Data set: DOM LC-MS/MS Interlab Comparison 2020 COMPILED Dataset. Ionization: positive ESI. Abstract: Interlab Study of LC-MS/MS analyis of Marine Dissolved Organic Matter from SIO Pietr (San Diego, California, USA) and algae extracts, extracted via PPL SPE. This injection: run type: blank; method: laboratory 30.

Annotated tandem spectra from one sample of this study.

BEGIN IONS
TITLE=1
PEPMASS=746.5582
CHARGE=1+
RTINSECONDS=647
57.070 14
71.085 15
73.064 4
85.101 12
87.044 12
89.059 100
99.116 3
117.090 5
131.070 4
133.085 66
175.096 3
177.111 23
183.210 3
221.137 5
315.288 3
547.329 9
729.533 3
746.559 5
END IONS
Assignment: Ion C37H80NO13+, likely [M+NH4]+ of C37H76O13; structure open. Likely class: Organooxygen compounds. (p = 0.96).
Candidates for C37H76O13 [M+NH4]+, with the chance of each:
  30% CCCCCCCCCCCCCOCCOCCOCCOCCOCCOCCOCCOCCOCCOCCOCCOCCO
  6% CC(C)CCCCCCCCCCOCCOCCOCCOCCOCCOCCOCCOCCOCCOCCOCCOCCO
  64% something else
Assigned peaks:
  746.559 C37H80NO13+ (precursor)
  547.329 C24H51O13+ (loss of C13H29N)
  221.137 C10H21O5+
  177.111 C8H17O4+
  133.085 C6H13O3+
  117.090 C6H13O2+
  89.059 C4H9O2+
  87.044 C4H7O2+
  85.101 C6H13+
  73.064 C4H9O+
  71.085 C5H11+
  57.070 C4H9+

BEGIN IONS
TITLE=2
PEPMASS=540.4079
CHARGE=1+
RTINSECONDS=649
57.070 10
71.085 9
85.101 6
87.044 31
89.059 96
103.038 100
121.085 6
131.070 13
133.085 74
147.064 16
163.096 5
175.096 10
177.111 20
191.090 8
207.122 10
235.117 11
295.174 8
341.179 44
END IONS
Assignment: Ion C27H58NO9+, likely [M+NH4]+ of C27H54O9; structure open. Likely class: Carboxylic acids and derivatives. (p = 0.95).
Candidates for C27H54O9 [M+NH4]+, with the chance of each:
  27% CCCCCCCCCCCCCOCCOCCOCCOCCOCCOCCOCC(=O)O
  3% CCCCCCCCCCCCCOC(=O)COCCOCCOCCOCCOCCOCCO (in silico)
  70% something else
Assigned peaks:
  341.179 C14H29O9+ (loss of C13H29N)
  295.174 C13H27O7+
  235.117 C10H19O6+
  207.122 C9H19O5+
  191.090 C8H15O5+
  177.111 C8H17O4+
  175.096 C8H15O4+
  163.096 C7H15O4+
  147.064 C6H11O4+
  133.085 C6H13O3+
  131.070 C6H11O3+
  121.085 C5H13O3+
  103.038 C4H7O3+
  89.059 C4H9O2+
  87.044 C4H7O2+
  85.101 C6H13+
  71.085 C5H11+
  57.070 C4H9+

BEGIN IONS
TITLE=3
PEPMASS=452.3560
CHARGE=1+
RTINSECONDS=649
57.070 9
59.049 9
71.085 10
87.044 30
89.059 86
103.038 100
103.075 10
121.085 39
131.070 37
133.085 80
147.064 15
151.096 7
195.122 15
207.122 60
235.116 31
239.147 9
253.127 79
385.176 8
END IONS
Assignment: Ion C23H50NO7+, likely [M+NH4]+ of C23H46O7; structure open. Likely class: Carboxylic acids and derivatives. (p = 0.94).
Assigned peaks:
  253.127 C10H21O7+ (loss of C13H29N)
  239.147 C10H23O6+
  235.116 C10H19O6+
  207.122 C9H19O5+
  195.122 C8H19O5+
  151.096 C6H15O4+
  147.064 C6H11O4+
  133.085 C6H13O3+
  131.070 C6H11O3+
  121.085 C5H13O3+
  103.075 C5H11O2+
  103.038 C4H7O3+
  89.059 C4H9O2+
  87.044 C4H7O2+
  71.085 C5H11+
  59.049 C3H7O+
  57.070 C4H9+

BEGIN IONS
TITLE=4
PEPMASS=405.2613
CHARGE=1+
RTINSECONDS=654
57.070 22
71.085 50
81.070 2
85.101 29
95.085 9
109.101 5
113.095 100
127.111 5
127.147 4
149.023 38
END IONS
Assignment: Best ion formula, uncertain: C24H37O5+. (p = 0.68).
Assigned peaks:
  149.023 C8H5O3+
  127.147 C9H19+
  127.111 C8H15O+
  113.095 C7H13O+
  109.101 C8H13+
  95.085 C7H11+
  85.101 C6H13+
  71.085 C5H11+
  57.070 C4H9+

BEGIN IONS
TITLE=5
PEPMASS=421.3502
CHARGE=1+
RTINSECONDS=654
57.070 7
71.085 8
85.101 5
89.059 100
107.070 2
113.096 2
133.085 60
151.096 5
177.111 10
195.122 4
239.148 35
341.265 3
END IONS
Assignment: Ion C23H49O6+, likely [M+H]+ of C23H48O6; structure open. (p = 0.98).
Candidates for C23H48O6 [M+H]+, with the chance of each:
  16% 2-[2-[2-[2-(2-tridecoxyethoxy)ethoxy]ethoxy]ethoxy]ethanol, CCCCCCCCCCCCCOCCOCCOCCOCCOCCO
  8% CCCCCCCCCCCC(C)OCCOCCOCCOCCOCCO (in silico)
  76% something else
Assigned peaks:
  239.148 C10H23O6+ (loss of C13H26)
  195.122 C8H19O5+
  151.096 C6H15O4+
  85.101 C6H13+
  71.085 C5H11+
  57.070 C4H9+

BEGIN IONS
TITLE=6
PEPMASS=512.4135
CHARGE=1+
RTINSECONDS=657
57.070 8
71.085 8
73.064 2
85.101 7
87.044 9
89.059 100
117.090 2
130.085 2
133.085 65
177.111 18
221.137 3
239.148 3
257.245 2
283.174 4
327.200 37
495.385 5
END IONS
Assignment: Level 3: related to the [M+NH4]+ ion of Polidocanol, CCCCCCCCCCCCOCCOCCOCCOCCOCCOCCOCCOCCOCCO, with -C4H8O2 (-88.0524 Da). So [M+NH4]+ of C26H54O8. The link is tentative.
Assigned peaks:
  495.385 C26H55O8+ (loss of NH3)
  327.200 C14H31O8+ (loss of C12H27N)
  283.174 C12H27O7+
  239.148 C10H23O6+
  221.137 C10H21O5+
  177.111 C8H17O4+
  133.085 C6H13O3+
  117.090 C6H13O2+
  89.059 C4H9O2+
  87.044 C4H7O2+
  85.101 C6H13+
  73.064 C4H9O+
  71.085 C5H11+
  57.070 C4H9+

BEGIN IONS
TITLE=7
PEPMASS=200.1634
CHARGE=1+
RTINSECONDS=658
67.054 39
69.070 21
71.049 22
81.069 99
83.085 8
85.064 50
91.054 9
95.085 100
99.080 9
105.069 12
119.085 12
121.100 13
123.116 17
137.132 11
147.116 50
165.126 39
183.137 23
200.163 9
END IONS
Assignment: The ion is C11H22NO2+. (p = 0.96).
Assigned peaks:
  200.163 C11H22NO2+ (precursor)
  183.137 C11H19O2+ (loss of NH3)
  165.126 C11H17O+ (loss of H2O + NH3)
  147.116 C11H15+ (loss of 2 H2O + NH3)
  137.132 C10H17+ (loss of CH5NO2)
  123.116 C9H15+ (loss of C2H7NO2)
  121.100 C9H13+ (loss of C2H9NO2)
  119.085 C9H11+ (loss of C2H11NO2)
  105.069 C8H9+ (loss of C3H13NO2)
  99.080 C6H11O+ (loss of C5H11NO)
  95.085 C7H11+ (loss of C4H11NO2)
  91.054 C7H7+ (loss of C4H15NO2)
  85.064 C5H9O+ (loss of C6H13NO)
  83.085 C6H11+ (loss of C5H11NO2)
  81.069 C6H9+ (loss of C5H13NO2)
  71.049 C4H7O+ (loss of C7H15NO)
  69.070 C5H9+ (loss of C6H13NO2)
  67.054 C5H7+ (loss of C6H15NO2)

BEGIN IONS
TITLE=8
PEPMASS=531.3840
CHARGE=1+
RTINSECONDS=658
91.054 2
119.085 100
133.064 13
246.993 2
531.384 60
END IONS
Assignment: Ion C27H56NaO8+, likely [M+Na]+ of C27H56O8; structure open. Likely class: Organooxygen compounds. This ion alone may not settle the call. (p = 0.92).
Assigned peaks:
  531.384 C27H56NaO8+ (precursor)
  133.064 C9H9O+
  119.085 C9H11+
